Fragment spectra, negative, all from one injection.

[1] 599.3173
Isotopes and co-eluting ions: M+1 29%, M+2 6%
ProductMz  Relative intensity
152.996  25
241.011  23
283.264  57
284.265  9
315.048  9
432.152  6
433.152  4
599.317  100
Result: Level 3: LPI 18:0 | C27H53O12P | [M-H]-. Retention 801 s. CE 15.
Assigned peaks: m/z 152.996 C3H6O5P-; m/z 241.011 C6H10O8P-; m/z 283.264 C18H35O2-; m/z 315.048 C9H16O10P-; m/z 599.317 precursor

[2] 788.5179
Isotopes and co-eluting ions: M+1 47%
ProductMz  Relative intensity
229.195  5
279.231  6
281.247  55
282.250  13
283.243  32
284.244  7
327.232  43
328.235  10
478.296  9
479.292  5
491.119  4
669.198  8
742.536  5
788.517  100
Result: C45H76NO8P, [M-H]-: PE 18:1_22:6 or an isomer (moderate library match). Class: phosphatidylethanolamine. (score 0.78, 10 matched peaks). Retention 802 s. CE 15.
Assigned peaks: m/z 281.247 C18H33O2-; m/z 283.243 C21H31-; m/z 327.232 C22H31O2-; m/z 478.296 C30H40NO4-; m/z 788.517 precursor

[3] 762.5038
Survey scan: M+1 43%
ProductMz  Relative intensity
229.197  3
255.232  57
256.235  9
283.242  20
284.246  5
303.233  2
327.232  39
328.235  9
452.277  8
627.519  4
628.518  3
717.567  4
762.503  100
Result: Ion C43H73NO8P-, likely [M-H]- of C43H74NO8P; structure open. Class: Glycerophospholipids. Retention 802 s. CE 15.
Assigned peaks: m/z 229.197 C17H25-; m/z 255.232 C16H31O2-; m/z 283.242 C21H31-; m/z 303.233 C20H31O2-; m/z 327.232 C22H31O2-; m/z 452.277 C21H43NO7P-; m/z 762.503 precursor

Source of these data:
Acquired on: Waters SYNAPT G2-S
